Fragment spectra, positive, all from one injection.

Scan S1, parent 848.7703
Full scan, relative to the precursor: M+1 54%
603.535  8.6 <C39H71O4+> / 577.519  34.2 <C37H69O4+> / 575.504  100.0 <C37H67O4+> / 551.504  36.8 <C35H67O4+> / 549.488  46.3 <C35H65O4+> /
547.472  4.6 <C35H63O4+> / 313.274  3.5 / 263.237  3.0 / 123.117  4.0 / 121.101  3.6 /
109.101  5.2 <C8H13+> / 95.085  10.8 <C7H11+>
Assignment: Level 3: TG 50:2 | C53H98O6 | [M+NH4]+. Only the total of carbons and double bonds is known. RT = 752 s CE 35.

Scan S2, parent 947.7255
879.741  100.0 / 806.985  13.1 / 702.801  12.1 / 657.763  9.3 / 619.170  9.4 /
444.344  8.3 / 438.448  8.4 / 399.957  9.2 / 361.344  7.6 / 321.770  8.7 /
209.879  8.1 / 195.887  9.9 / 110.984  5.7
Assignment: No annotation. RT = 752 s CE 35.

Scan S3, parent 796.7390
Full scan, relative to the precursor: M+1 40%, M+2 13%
552.507  53.0 / 551.504  25.5 <C35H67O4+> / 538.491  4.4 / 524.476  100.0 / 523.473  49.9 <C33H63O4+> /
496.446  7.0 / 495.440  3.5 / 123.117  3.1 / 109.101  5.3 <C8H13+> / 95.085  7.7 <C7H11+>
Assignment: triacylglycerol; TG 46:0; C49H94O6; [M+NH4]+. RT = 749 s CE 35.

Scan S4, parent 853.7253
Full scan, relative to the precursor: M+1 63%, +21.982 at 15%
853.725  100.0 <precursor> / 599.500  0.8 <C37H68NaO4+> / 597.485  2.5 <C37H66NaO4+> / 577.518  1.2 / 575.504  2.4 <C37H67O4+> /
573.485  0.5 <C35H66NaO4+> / 571.470  1.3 / 551.504  0.8 <C35H67O4+> / 549.488  1.7 <C35H65O4+> / 95.085  1.0 <C7H11+> /
94.861  1.8 / 94.857  1.1
Assignment: Likely formula C53H98O6 ([M+Na]+, ion C53H98NaO6+). Class: Glycerolipids. RT = 749 s CE 35.

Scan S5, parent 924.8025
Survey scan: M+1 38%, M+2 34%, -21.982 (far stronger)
766.238  8.2 / 627.533  19.8 <C41H71O4+> / 625.520  30.3 <C41H69O4+> / 623.503  17.8 <C41H67O4+> / 603.535  100.0 <C39H71O4+> /
577.520  9.7 <C37H69O4+> / 414.302  7.4 / 368.734  6.6 / 341.306  7.6 <C21H41O3+> / 269.226  12.8 <C20H29+> /
203.179  14.5 <C15H23+> / 192.002  6.2 / 183.798  5.8 / 157.101  5.3 <C12H13+> / 149.133  5.5 <C11H17+> /
145.101  6.2 <C11H13+> / 143.181  6.0 / 135.117  7.5 <C10H15+> / 133.101  10.9 / 133.086  8.9 /
121.101  11.0 <C9H13+> / 119.086  5.2 <C9H11+> / 117.070  6.6 <C9H9+> / 109.101  6.2 <C8H13+> / 108.848  4.1 /
105.070  15.1 <C8H9+> / 95.086  10.6 <C7H11+>
Assignment: Tentative composition C59H106NO6+. RT = 744 s CE 35.

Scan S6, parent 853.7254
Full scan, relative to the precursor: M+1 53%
853.725  100.0 <precursor> / 787.842  0.7 / 666.006  0.6 / 599.503  0.6 / 597.487  2.9 <C37H66NaO4+> /
580.527  0.7 / 577.516  0.9 <C35H70NaO4+> / 575.504  2.1 <C37H67O4+> / 571.469  1.6 <C35H64NaO4+> / 552.505  0.7 /
551.503  1.0 <C35H67O4+> / 549.488  1.2 <C35H65O4+> / 518.301  0.6 / 414.039  0.5 / 244.831  0.7 /
221.074  0.6 / 196.224  0.5 / 121.101  0.7 <C9H13+> / 109.101  0.9 <C8H13+> / 95.085  1.2 <C7H11+> /
94.861  1.6 / 94.857  0.9
Assignment: Likely formula C53H98O6 ([M+Na]+, ion C53H98NaO6+). Class: Glycerolipids. RT = 752 s CE 35.

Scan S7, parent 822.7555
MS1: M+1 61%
577.520  46.4 <C37H69O4+> / 551.504  22.0 <C35H67O4+> / 549.488  100.0 <C35H65O4+> / 523.473  61.3 <C33H63O4+> / 521.457  5.5 <C33H61O4+> /
239.237  3.1 / 109.101  4.9 <C8H13+> / 97.101  3.3 / 95.085  8.9 <C7H11+>
Assignment: Lipid: TG 48:1 (C51H96O6, [M+NH4]+). Only the total of carbons and double bonds is known. RT = 748 s CE 35.

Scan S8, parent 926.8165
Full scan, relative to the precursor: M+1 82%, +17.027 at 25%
909.790  10.1 <C59H105O6+ (loss of NH3)> / 891.778  3.4 / 631.566  5.8 <C41H75O4+> / 629.551  77.2 <C41H73O4+> / 627.535  100.0 <C41H71O4+> /
603.535  35.6 <C39H71O4+> / 601.519  44.0 <C39H69O4+> / 599.504  31.9 <C39H67O4+> / 339.290  5.6 <C21H39O3+> / 289.252  3.5 /
265.253  6.5 <C18H33O+> / 263.237  3.1 / 149.132  3.4 / 135.117  7.7 <C10H15+> / 123.117  3.9 /
121.101  9.7 <C9H13+> / 109.101  10.3 <C8H13+> / 107.085  5.7 <C8H11+> / 97.101  4.9 <C7H13+> / 95.085  15.2 <C7H11+>
Assignment: Lipid: TG 56:5 (C59H104O6, [M+NH4]+). RT = 751 s CE 35.

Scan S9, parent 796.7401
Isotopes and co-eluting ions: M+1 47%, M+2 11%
552.508  47.2 / 551.504  20.2 <C35H67O4+> / 538.491  14.7 / 537.489  6.3 <C34H65O4+> / 524.476  100.0 /
523.473  50.2 <C33H63O4+> / 496.444  4.0 / 109.101  4.3 <C8H13+> / 95.085  5.9 <C7H11+>
Assignment: [M+NH4]+ of TG 46:0, C49H94O6 (rule-based lipid annotation). Sum composition; the individual chains are not resolved. RT = 743 s CE 35.

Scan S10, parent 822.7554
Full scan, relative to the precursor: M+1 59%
577.519  36.1 <C37H69O4+> / 551.503  40.2 <C35H67O4+> / 549.488  100.0 <C35H65O4+> / 523.472  44.5 <C33H63O4+> / 521.456  7.9 <C33H61O4+> /
313.273  4.9 <C19H37O3+> / 239.237  3.6 / 135.116  3.3 / 109.101  5.5 <C8H13+> / 97.101  3.2 /
95.085  8.1 <C7H11+>
Assignment: [M+NH4]+ of TG 48:1, C51H96O6 (rule-based lipid annotation). Only the total of carbons and double bonds is known. RT = 751 s CE 35.

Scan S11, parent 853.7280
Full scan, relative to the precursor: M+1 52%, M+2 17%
853.725  100.0 <precursor> / 625.516  0.6 <C39H70NaO4+> / 599.501  1.4 <C37H68NaO4+> / 597.486  2.1 <C37H66NaO4+> / 577.518  1.4 /
575.504  1.9 <C37H67O4+> / 571.470  3.0 / 549.488  3.1 <C35H65O4+> / 135.117  0.5 <C10H15+> / 121.101  0.6 <C9H13+> /
109.101  0.7 <C8H13+> / 97.101  0.6 <C7H13+> / 95.085  0.8 <C7H11+> / 94.861  1.8 / 94.857  1.2
Assignment: Likely formula C53H98O6 ([M+Na]+, ion C53H98NaO6+). Class: Glycerolipids. RT = 743 s CE 35.

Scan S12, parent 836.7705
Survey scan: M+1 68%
591.535  21.3 <C38H71O4+> / 577.519  57.3 <C37H69O4+> / 565.519  24.8 <C36H69O4+> / 563.503  100.0 <C36H67O4+> / 551.505  11.0 <C35H67O4+> /
549.488  38.5 <C35H65O4+> / 537.488  86.1 <C34H65O4+> / 535.470  3.7 / 521.458  3.3 / 265.252  3.6 /
177.112  3.6 / 137.132  3.7 / 133.086  8.2 / 123.117  5.5 <C9H15+> / 121.101  4.6 <C9H13+> /
111.116  4.3 <C8H15+> / 109.101  10.4 <C8H13+> / 97.101  6.2 <C7H13+> / 95.085  14.9 <C7H11+> / 89.059  10.0
Assignment: Lipid: TG 49:1 (C52H98O6, [M+NH4]+). RT = 751 s CE 35.

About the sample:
Species: Homo sapiens
Mass spectrometer: Obitrap ID-X Tribrid
This injection: material: tibial bone; time: 834 days post-mortem; clinical group: deceased body donor; decomposition stage: Skeletonised; method: reversed-phase C18, positive ESI, lipidomics
Project: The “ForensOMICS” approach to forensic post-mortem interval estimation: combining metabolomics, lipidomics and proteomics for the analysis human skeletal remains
